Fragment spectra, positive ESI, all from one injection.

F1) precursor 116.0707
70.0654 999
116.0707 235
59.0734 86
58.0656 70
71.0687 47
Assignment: The ion is C5H10NO2+. Likely class: Carboxylic acids and derivatives. Possibly formed in the source. Estimated probability 1.00. Eluted at 0.2 min.
Fragment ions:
  58.0656 C3H8N+ (C2H2O2 lost)
  70.0654 C4H8N+ (CH2O2 lost)
  116.0707 C5H10NO2+ precursor

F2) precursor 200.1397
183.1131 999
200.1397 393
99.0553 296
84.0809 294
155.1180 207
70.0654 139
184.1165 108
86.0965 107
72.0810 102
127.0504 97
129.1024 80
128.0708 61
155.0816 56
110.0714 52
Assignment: The ion is C9H18N3O2+. Estimated probability 0.99. Eluted at 0.3 min.
Possible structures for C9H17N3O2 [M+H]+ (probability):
  3-(4-aminobutyl)-6-methylpiperazine-2,5-dione, CC1NC(=O)C(CCCCN)NC1=O (0.27)
  other (0.73)
Fragment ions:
  70.0654 C4H8N+
  72.0810 C4H10N+
  84.0809 C5H10N+
  86.0965 C5H12N+
  99.0553 C4H7N2O+
  110.0714 C5H8N3+ (C4H10O2 lost)
  127.0504 C5H7N2O2+ (C4H11N lost)
  128.0708 C6H10NO2+ (C3H8N2 lost)
  129.1024 C6H13N2O+ (C3H5NO lost)
  155.0816 C7H11N2O2+ (C2H7N lost)
  155.1180 C8H15N2O+ (CH3NO lost)
  183.1131 C9H15N2O2+ (NH3 lost)
  200.1397 C9H18N3O2+ precursor

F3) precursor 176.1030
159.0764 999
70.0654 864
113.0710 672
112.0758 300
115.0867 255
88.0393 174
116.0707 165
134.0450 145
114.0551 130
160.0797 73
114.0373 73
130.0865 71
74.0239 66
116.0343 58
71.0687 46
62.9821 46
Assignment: Tentative: Citrulline (C6H13N3O3, [M+H]+), N(CCCC(N)C(=O)O)C(=N)O, or a close isomer. Eluted at 0.3 min.
Fragment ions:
  70.0654 C4H8N+
  113.0710 C5H9N2O+ (CH5NO2 lost)
  114.0551 C5H8NO2+ (CH6N2O lost)
  115.0867 C5H11N2O+ (CH3NO2 lost)
  116.0707 C5H10NO2+ (CH4N2O lost)
  159.0764 C6H11N2O3+ (NH3 lost)

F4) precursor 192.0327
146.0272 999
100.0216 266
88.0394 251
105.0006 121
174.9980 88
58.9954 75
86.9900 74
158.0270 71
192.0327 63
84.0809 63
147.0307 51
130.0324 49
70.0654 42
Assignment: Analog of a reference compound (O=C(O)CC(NCCS)C(=O)O); mass difference -2.0157, -H2. So [M+H]+ of C6H9NO4S. Probably two fewer hydrogens (one more ring or double bond); the site is not known. The formula is firmer than the structure. Eluted at 0.3 min.
Fragment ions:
  58.9954 C2H3S+
  86.9900 C3H3OS+
  88.0394 C3H6NO2+
  100.0216 C4H6NS+ (C2H4O4 lost)
  105.0006 C3H5O2S+ (C3H5NO2 lost)
  146.0272 C5H8NO2S+ (CH2O2 lost)
  192.0327 C6H10NO4S+ precursor

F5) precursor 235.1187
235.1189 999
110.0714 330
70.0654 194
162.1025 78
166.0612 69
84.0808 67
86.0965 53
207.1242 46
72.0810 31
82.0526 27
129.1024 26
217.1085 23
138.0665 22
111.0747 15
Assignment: The ion is C11H15N4O2+. Estimated probability 1.00. Eluted at 0.3 min.
Fragment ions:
  70.0654 C4H8N+
  72.0810 C4H10N+
  84.0808 C5H10N+
  86.0965 C5H12N+
  110.0714 C5H8N3+
  138.0665 C6H8N3O+ (C5H7NO lost)
  162.1025 C9H12N3+ (C2H3NO2 lost)
  166.0612 C7H8N3O2+ (C4H7N lost)
  207.1242 C10H15N4O+ (CO lost)
  217.1085 C11H13N4O+ (H2O lost)
  235.1189 C11H15N4O2+ precursor

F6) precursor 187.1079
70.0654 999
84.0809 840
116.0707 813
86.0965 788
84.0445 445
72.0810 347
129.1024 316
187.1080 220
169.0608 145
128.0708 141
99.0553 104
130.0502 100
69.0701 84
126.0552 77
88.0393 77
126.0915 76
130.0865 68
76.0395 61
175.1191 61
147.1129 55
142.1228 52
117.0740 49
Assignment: The ion is C8H15N2O3+. Likely class: Carboxylic acids and derivatives. Estimated probability 1.00. Eluted at 0.3 min.
Fragment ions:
  69.0701 C5H9+
  70.0654 C4H8N+
  72.0810 C4H10N+
  76.0395 C2H6NO2+
  84.0445 C4H6NO+
  84.0809 C5H10N+
  86.0965 C5H12N+
  88.0393 C3H6NO2+ (C5H9NO lost)
  99.0553 C4H7N2O+ (C4H8O2 lost)
  116.0707 C5H10NO2+ (C3H5NO lost)
  126.0552 C6H8NO2+ (C2H7NO lost)
  126.0915 C7H12NO+ (CH3NO2 lost)
  128.0708 C6H10NO2+ (C2H5NO lost)
  129.1024 C6H13N2O+ (C2H2O2 lost)
  130.0502 C5H8NO3+ (C3H7N lost)
  130.0865 C6H12NO2+ (C2H3NO lost)
  187.1080 C8H15N2O3+ precursor

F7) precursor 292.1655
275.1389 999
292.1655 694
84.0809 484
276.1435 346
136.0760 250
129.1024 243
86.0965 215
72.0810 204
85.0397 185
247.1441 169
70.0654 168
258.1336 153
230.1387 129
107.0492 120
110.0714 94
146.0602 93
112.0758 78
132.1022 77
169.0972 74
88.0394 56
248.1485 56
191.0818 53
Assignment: The ion is C15H22N3O3+. Estimated probability 0.99. Eluted at 0.4 min.
Fragment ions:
  70.0654 C4H8N+
  72.0810 C4H10N+
  84.0809 C5H10N+
  85.0397 C3H5N2O+
  86.0965 C5H12N+
  88.0394 C3H6NO2+
  107.0492 C7H7O+
  110.0714 C5H8N3+
  112.0758 C6H10NO+
  129.1024 C6H13N2O+
  132.1022 C6H14NO2+
  136.0760 C8H10NO+
  146.0602 C9H8NO+
  169.0972 C8H13N2O2+
  191.0818 C10H11N2O2+
  247.1441 C14H19N2O2+ (CH3NO lost)
  275.1389 C15H19N2O3+ (NH3 lost)
  292.1655 C15H22N3O3+ precursor

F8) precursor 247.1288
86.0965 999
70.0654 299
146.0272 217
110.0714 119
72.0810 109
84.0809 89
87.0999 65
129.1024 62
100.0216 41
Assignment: Level 3: related to the [M+H]+ ion of Leu-Glu, CC(C)CC(N)C(=O)NC(CCC(=O)O)C(=O)O, with -CH2 (-14.0157 Da). So [M+H]+ of C10H18N2O5. The formula is firmer than the structure. Eluted at 0.4 min.
Fragment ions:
  70.0654 C4H8N+
  72.0810 C4H10N+
  84.0809 C5H10N+
  86.0965 C5H12N+
  129.1024 C6H13N2O+

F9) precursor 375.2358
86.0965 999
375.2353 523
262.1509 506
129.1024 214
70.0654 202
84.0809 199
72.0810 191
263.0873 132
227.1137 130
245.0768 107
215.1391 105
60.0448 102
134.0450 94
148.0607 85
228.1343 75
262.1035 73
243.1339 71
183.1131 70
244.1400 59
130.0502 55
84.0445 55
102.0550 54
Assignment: Level 4: C15H30N6O5 | [M+H]+. Eluted at 0.4 min.
Fragment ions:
  60.0448 C2H6NO+
  70.0654 C4H8N+
  72.0810 C4H10N+
  84.0445 C4H6NO+
  84.0809 C5H10N+
  86.0965 C5H12N+
  102.0550 C4H8NO2+
  129.1024 C6H13N2O+
  130.0502 C5H8NO3+
  134.0450 C4H8NO4+
  148.0607 C5H10NO4+
  183.1131 C9H15N2O2+
  215.1391 C10H19N2O3+
  227.1137 C9H15N4O3+
  228.1343 C10H18N3O3+
  243.1339 C11H19N2O4+
  244.1400 C9H18N5O3+
  245.0768 C7H11N5O5+•
  262.1509 C9H20N5O4+
  375.2353 C15H31N6O5+ precursor

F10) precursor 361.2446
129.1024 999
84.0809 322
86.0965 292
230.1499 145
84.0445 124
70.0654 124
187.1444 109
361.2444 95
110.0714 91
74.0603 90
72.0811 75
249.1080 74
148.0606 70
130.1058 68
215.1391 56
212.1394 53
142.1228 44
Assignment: Ion C16H33N4O5+, likely [M+H]+ of C16H32N4O5; structure open. Likely class: Polypeptides. Estimated probability 0.97. Eluted at 0.4 min.
Fragment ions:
  70.0654 C4H8N+
  72.0811 C4H10N+
  74.0603 C3H8NO+
  84.0445 C4H6NO+
  84.0809 C5H10N+
  86.0965 C5H12N+
  110.0714 C5H8N3+
  129.1024 C6H13N2O+
  142.1228 C8H16NO+
  148.0606 C5H10NO4+
  187.1444 C9H19N2O2+
  212.1394 C10H18N3O2+
  215.1391 C10H19N2O3+
  230.1499 C10H20N3O3+
  361.2444 C16H33N4O5+ precursor

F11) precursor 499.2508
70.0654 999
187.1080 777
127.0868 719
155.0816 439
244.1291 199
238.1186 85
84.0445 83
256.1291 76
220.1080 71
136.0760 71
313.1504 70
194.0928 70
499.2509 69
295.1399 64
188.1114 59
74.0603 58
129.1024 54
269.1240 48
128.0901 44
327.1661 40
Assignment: Ion C21H35N6O8+, likely [M+H]+ of C21H34N6O8; structure open. Estimated probability 0.97. Eluted at 0.5 min.
Possible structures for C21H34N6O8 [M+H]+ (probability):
  CC(NC(=O)C1CCCN1C(=O)CNC(=O)C(NC(=O)C1CCCN1C(=O)CN)C(C)O)C(=O)O (in silico) (0.18)
  other (0.82)
Fragment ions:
  70.0654 C4H8N+
  74.0603 C3H8NO+
  84.0445 C4H6NO+
  127.0868 C6H11N2O+
  129.1024 C6H13N2O+
  136.0760 C8H10NO+
  155.0816 C7H11N2O2+
  187.1080 C8H15N2O3+
  194.0928 C9H12N3O2+
  220.1080 C11H14N3O2+
  238.1186 C11H16N3O3+
  244.1291 C10H18N3O4+
  256.1291 C11H18N3O4+
  313.1504 C13H21N4O5+
  327.1661 C14H23N4O5+
  499.2509 C21H35N6O8+ precursor

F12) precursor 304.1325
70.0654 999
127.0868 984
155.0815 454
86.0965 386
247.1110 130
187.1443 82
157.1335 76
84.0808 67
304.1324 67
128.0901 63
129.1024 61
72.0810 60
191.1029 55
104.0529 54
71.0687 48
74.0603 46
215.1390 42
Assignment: Ion C12H22N3O4S+, likely [M+H]+ of C12H21N3O4S; structure open. Estimated probability 0.74. Eluted at 0.5 min.
Possible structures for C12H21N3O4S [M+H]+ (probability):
  Gly-Pro-Met, CSCCC(NC(=O)C1CCCN1C(=O)CN)C(=O)O (0.13)
  other (0.87)
Fragment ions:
  70.0654 C4H8N+
  72.0810 C4H10N+
  74.0603 C3H8NO+
  84.0808 C5H10N+
  86.0965 C5H12N+
  104.0529 C4H10NS+
  127.0868 C6H11N2O+
  129.1024 C6H13N2O+
  155.0815 C7H11N2O2+
  157.1335 C8H17N2O+
  187.1443 C9H19N2O2+
  191.1029 C7H15N2O4+
  215.1390 C10H19N2O3+ (C2H3NOS lost)
  247.1110 C10H19N2O3S+ (C2H3NO lost)
  304.1324 C12H22N3O4S+ precursor

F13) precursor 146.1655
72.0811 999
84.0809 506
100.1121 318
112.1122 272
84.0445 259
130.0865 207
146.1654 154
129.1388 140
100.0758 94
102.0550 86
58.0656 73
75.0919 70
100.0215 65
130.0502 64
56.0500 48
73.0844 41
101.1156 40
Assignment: [M+H]+ of C7H19N3: spermidine, NCCCCNCCCN. Estimated probability 0.92. Eluted at 0.9 min.
Possible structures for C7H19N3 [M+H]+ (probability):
  spermidine, NCCCCNCCCN (0.92)
  other (0.08)
Fragment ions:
  56.0500 C3H6N+ (C4H14N2 lost)
  58.0656 C3H8N+ (C4H12N2 lost)
  72.0811 C4H10N+ (piece *CCCCN)
  75.0919 C3H11N2+ (C4H9N lost)
  100.1121 C6H14N+ (CH6N2 lost)
  129.1388 C7H17N2+ (NH3 lost)
  146.1654 C7H20N3+ precursor

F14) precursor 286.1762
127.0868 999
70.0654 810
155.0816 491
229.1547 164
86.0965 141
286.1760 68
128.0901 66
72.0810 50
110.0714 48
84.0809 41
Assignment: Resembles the [M+H]+ spectrum of diprotin A (CCC(C)C(N)C(=O)N1CCCC1C(=O)NC(C(=O)O)C(C)CC, m/z 342.2387); the precursor differs by -C4H8. So [M+H]+ of C13H23N3O4. The scaffold is a hypothesis. Eluted at 0.9 min.
Fragment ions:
  70.0654 C4H8N+
  72.0810 C4H10N+
  84.0809 C5H10N+
  86.0965 C5H12N+
  127.0868 C6H11N2O+
  155.0816 C7H11N2O2+
  229.1547 C11H21N2O3+ (C2H3NO lost)
  286.1760 C13H24N3O4+ precursor

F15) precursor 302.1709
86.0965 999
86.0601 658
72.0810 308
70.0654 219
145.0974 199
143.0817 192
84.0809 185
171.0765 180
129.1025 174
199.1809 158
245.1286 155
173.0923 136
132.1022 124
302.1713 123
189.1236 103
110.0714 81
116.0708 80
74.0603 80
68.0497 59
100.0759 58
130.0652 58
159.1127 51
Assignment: Ion C13H24N3O5+, likely [M+H]+ of C13H23N3O5; structure open. Estimated probability 1.00. Eluted at 1.0 min.
Fragment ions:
  68.0497 C4H6N+
  70.0654 C4H8N+
  72.0810 C4H10N+
  74.0603 C3H8NO+
  84.0809 C5H10N+
  86.0601 C4H8NO+
  86.0965 C5H12N+
  100.0759 C5H10NO+
  110.0714 C5H8N3+
  116.0708 C5H10NO2+
  129.1025 C6H13N2O+
  130.0652 C9H8N+
  132.1022 C6H14NO2+
  143.0817 C6H11N2O2+
  145.0974 C6H13N2O2+
  159.1127 C7H15N2O2+
  171.0765 C7H11N2O3+
  173.0923 C7H13N2O3+
  189.1236 C8H17N2O3+
  199.1809 C11H23N2O+
  302.1713 C13H24N3O5+ precursor

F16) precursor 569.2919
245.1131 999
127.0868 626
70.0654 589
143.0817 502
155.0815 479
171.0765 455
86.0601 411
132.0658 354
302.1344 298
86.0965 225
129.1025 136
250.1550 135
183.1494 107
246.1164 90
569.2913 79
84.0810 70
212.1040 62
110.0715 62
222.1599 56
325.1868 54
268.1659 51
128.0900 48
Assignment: Ion C25H41N6O9+, likely [M+H]+ of C25H40N6O9; structure open. Likely class: Polypeptides. Estimated probability 0.98. Eluted at 1.0 min.
Fragment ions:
  70.0654 C4H8N+
  84.0810 C5H10N+
  86.0601 C4H8NO+
  86.0965 C5H12N+
  110.0715 C5H8N3+
  127.0868 C6H11N2O+
  129.1025 C6H13N2O+
  132.0658 C5H10NO3+
  143.0817 C6H11N2O2+
  155.0815 C7H11N2O2+
  171.0765 C7H11N2O3+
  183.1494 C10H19N2O+
  212.1040 C9H14N3O3+
  222.1599 C12H20N3O+
  245.1131 C10H17N2O5+
  250.1550 C13H20N3O2+
  268.1659 C13H22N3O3+
  302.1344 C12H20N3O6+
  569.2913 C25H41N6O9+ precursor

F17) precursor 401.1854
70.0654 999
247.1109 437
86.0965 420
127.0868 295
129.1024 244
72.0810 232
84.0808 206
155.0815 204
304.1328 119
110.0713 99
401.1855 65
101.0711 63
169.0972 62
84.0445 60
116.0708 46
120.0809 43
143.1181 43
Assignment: Ion C17H29N4O5S+, likely [M+H]+ of C17H28N4O5S; structure open. Estimated probability 0.99. Eluted at 1.1 min.
Possible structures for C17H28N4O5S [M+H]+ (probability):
  CSCCC(NC(=O)C1CCCN1C(=O)CNC(=O)C1CCCN1)C(=O)O (in silico) (0.20)
  other (0.80)
Fragment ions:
  70.0654 C4H8N+
  72.0810 C4H10N+
  84.0445 C4H6NO+
  84.0808 C5H10N+
  86.0965 C5H12N+
  101.0711 C4H9N2O+
  110.0713 C5H8N3+
  116.0708 C5H10NO2+
  120.0809 C8H10N+
  127.0868 C6H11N2O+
  129.1024 C6H13N2O+
  143.1181 C7H15N2O+
  155.0815 C7H11N2O2+
  169.0972 C8H13N2O2+
  247.1109 C10H19N2O3S+
  304.1328 C12H22N3O4S+ (C5H7NO lost)
  401.1855 C17H29N4O5S+ precursor

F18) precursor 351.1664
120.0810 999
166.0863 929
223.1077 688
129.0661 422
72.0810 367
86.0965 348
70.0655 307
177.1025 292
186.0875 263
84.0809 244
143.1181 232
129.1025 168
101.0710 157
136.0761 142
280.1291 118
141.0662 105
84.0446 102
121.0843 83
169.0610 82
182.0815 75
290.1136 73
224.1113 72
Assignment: Ion C16H23N4O5+, likely [M+H]+ of C16H22N4O5; structure open. Likely class: Polypeptides. Estimated probability 0.97. Eluted at 1.2 min.
Possible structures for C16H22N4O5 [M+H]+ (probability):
  CC(N)C(=O)NCC(=O)NCC(=O)NC(Cc1ccccc1)C(=O)O (in silico) (0.20)
  other (0.80)
Fragment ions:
  70.0655 C4H8N+
  72.0810 C4H10N+
  84.0446 C4H6NO+
  84.0809 C5H10N+
  86.0965 C5H12N+
  101.0710 C4H9N2O+
  120.0810 C8H10N+
  129.0661 C5H9N2O2+
  129.1025 C6H13N2O+
  136.0761 C8H10NO+
  141.0662 C6H9N2O2+
  143.1181 C7H15N2O+
  166.0863 C9H12NO2+
  169.0610 C7H9N2O3+
  177.1025 C10H13N2O+
  182.0815 C9H12NO3+
  186.0875 C7H12N3O3+
  223.1077 C11H15N2O3+
  280.1291 C13H18N3O4+ (C3H5NO lost)
  290.1136 C14H16N3O4+ (C2H7NO lost)

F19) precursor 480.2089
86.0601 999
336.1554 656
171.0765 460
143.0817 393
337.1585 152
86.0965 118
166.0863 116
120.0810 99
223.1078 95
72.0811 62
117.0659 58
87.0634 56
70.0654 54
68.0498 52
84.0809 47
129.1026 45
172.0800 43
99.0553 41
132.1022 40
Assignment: Ion C21H30N5O8+, likely [M+H]+ of C21H29N5O8; structure open. Estimated probability 0.99. Eluted at 1.5 min.
Possible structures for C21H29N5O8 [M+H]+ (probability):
  NCC(=O)NC(CO)C(=O)N1CC(O)CC1C(=O)NCC(=O)NC(Cc1ccccc1)C(=O)O (in silico) (0.17)
  other (0.83)
Fragment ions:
  68.0498 C4H6N+
  70.0654 C4H8N+
  72.0811 C4H10N+
  84.0809 C5H10N+
  86.0601 C4H8NO+
  86.0965 C5H12N+
  99.0553 C4H7N2O+
  117.0659 C4H9N2O2+
  120.0810 C8H10N+
  129.1026 C6H13N2O+
  132.1022 C6H14NO2+
  143.0817 C6H11N2O2+
  166.0863 C9H12NO2+
  171.0765 C7H11N2O3+
  223.1078 C11H15N2O3+
  336.1554 C16H22N3O5+

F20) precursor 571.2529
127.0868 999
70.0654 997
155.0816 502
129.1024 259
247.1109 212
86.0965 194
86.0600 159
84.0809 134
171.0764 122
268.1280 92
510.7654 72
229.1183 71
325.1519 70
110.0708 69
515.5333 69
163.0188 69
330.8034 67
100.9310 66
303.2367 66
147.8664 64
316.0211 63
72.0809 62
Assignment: Ion C24H39N6O8S+, likely [M+H]+ of C24H38N6O8S; structure open. Estimated probability 0.94. Eluted at 1.6 min.
Possible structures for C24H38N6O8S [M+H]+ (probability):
  CSCCC(NC(=O)C1CCCN1C(=O)CNC(=O)C1CC(O)CN1C(=O)C1CCCN1C(=O)CN)C(=O)O (in silico) (0.17)
  other (0.83)
Fragment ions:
  70.0654 C4H8N+
  72.0809 C4H10N+
  84.0809 C5H10N+
  86.0600 C4H8NO+
  86.0965 C5H12N+
  110.0708 C5H8N3+
  127.0868 C6H11N2O+
  129.1024 C6H13N2O+
  155.0816 C7H11N2O2+
  171.0764 C7H11N2O3+
  229.1183 C10H17N2O4+
  303.2367 C17H35O2S+
  325.1519 C14H21N4O5+

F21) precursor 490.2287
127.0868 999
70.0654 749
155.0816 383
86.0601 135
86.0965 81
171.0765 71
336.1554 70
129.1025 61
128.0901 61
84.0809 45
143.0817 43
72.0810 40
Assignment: Ion C23H32N5O7+, likely [M+H]+ of C23H31N5O7; structure open. Likely class: Polypeptides. Estimated probability 0.98. Eluted at 2.2 min.
Possible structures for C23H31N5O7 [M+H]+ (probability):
  NCC(=O)N1CCCC1C(=O)N1CC(O)CC1C(=O)NCC(=O)NC(Cc1ccccc1)C(=O)O (in silico) (0.21)
  other (0.79)
Fragment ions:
  70.0654 C4H8N+
  72.0810 C4H10N+
  84.0809 C5H10N+
  86.0601 C4H8NO+
  86.0965 C5H12N+
  127.0868 C6H11N2O+
  129.1025 C6H13N2O+
  143.0817 C6H11N2O2+
  155.0816 C7H11N2O2+
  171.0765 C7H11N2O3+
  336.1554 C16H22N3O5+

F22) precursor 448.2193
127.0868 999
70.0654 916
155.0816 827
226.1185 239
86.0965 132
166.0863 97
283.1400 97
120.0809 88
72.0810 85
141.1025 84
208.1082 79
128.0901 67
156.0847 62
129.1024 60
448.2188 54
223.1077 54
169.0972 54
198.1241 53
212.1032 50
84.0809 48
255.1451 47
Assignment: Ion C21H30N5O6+, likely [M+H]+ of C21H29N5O6; structure open. Likely class: Polypeptides. Estimated probability 0.96. Eluted at 2.3 min.
Possible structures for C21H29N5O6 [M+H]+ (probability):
  CC(NC(=O)C1CCCN1C(=O)CN)C(=O)NCC(=O)NC(Cc1ccccc1)C(=O)O (in silico) (0.22)
  other (0.78)
Fragment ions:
  70.0654 C4H8N+
  72.0810 C4H10N+
  84.0809 C5H10N+
  86.0965 C5H12N+
  120.0809 C8H10N+
  127.0868 C6H11N2O+
  129.1024 C6H13N2O+
  141.1025 C7H13N2O+
  155.0816 C7H11N2O2+
  166.0863 C9H12NO2+
  169.0972 C8H13N2O2+
  198.1241 C9H16N3O2+
  208.1082 C10H14N3O2+
  212.1032 C9H14N3O3+
  223.1077 C11H15N2O3+
  226.1185 C10H16N3O3+
  255.1451 C11H19N4O3+
  283.1400 C12H19N4O4+
  448.2188 C21H30N5O6+ precursor

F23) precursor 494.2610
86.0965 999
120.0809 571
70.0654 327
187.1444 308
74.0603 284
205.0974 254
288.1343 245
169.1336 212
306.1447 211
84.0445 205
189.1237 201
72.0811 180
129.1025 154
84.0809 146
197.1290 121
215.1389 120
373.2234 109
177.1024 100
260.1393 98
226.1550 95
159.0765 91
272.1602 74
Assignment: Ion C23H36N5O7+, likely [M+H]+ of C23H35N5O7; structure open. Estimated probability 0.98. Eluted at 2.4 min.
Fragment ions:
  70.0654 C4H8N+
  72.0811 C4H10N+
  74.0603 C3H8NO+
  84.0445 C4H6NO+
  84.0809 C5H10N+
  86.0965 C5H12N+
  120.0809 C8H10N+
  129.1025 C6H13N2O+
  159.0765 C6H11N2O3+
  169.1336 C9H17N2O+
  177.1024 C10H13N2O+
  187.1444 C9H19N2O2+
  189.1237 C8H17N2O3+
  197.1290 C10H17N2O2+
  205.0974 C11H13N2O2+
  215.1389 C10H19N2O3+
  226.1550 C11H20N3O2+
  260.1393 C14H18N3O2+
  272.1602 C12H22N3O4+
  288.1343 C15H18N3O3+
  306.1447 C15H20N3O4+

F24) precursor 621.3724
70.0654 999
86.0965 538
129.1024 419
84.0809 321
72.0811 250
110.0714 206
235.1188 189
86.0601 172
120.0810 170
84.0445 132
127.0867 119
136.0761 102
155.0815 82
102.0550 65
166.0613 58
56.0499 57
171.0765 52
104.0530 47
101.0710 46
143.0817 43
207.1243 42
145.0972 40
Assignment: The ion is C29H49N8O7+. Estimated probability 0.91. Eluted at 2.4 min.
Fragment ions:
  56.0499 C3H6N+
  70.0654 C4H8N+
  72.0811 C4H10N+
  84.0445 C4H6NO+
  84.0809 C5H10N+
  86.0601 C4H8NO+
  86.0965 C5H12N+
  101.0710 C4H9N2O+
  102.0550 C4H8NO2+
  110.0714 C5H8N3+
  120.0810 C8H10N+
  127.0867 C6H11N2O+
  129.1024 C6H13N2O+
  136.0761 C8H10NO+
  143.0817 C6H11N2O2+
  145.0972 C6H13N2O2+
  155.0815 C7H11N2O2+
  166.0613 C7H8N3O2+
  171.0765 C7H11N2O3+
  207.1243 C10H15N4O+

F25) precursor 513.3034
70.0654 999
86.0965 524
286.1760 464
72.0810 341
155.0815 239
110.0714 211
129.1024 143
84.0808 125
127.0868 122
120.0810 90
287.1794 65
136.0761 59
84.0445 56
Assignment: The ion is C23H41N6O7+. Another ion of the same compound would help confirm this. Estimated probability 0.94. Eluted at 2.7 min.
Fragment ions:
  70.0654 C4H8N+
  72.0810 C4H10N+
  84.0445 C4H6NO+
  84.0808 C5H10N+
  86.0965 C5H12N+
  110.0714 C5H8N3+
  120.0810 C8H10N+
  127.0868 C6H11N2O+
  129.1024 C6H13N2O+
  136.0761 C8H10NO+
  155.0815 C7H11N2O2+
  286.1760 C13H24N3O4+

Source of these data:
Organism: Clostridium perfringes
MS platform: Q Exactive
Preparation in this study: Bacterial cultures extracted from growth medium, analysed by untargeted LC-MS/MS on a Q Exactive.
Run details: treatment: no bile acids (control); material: bacterial culture; time: 72 h; strain: G000013285 | Clostridium perfringens ATCC 13124
Dataset: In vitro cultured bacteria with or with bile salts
Tags: Bile acids, Mono-culture
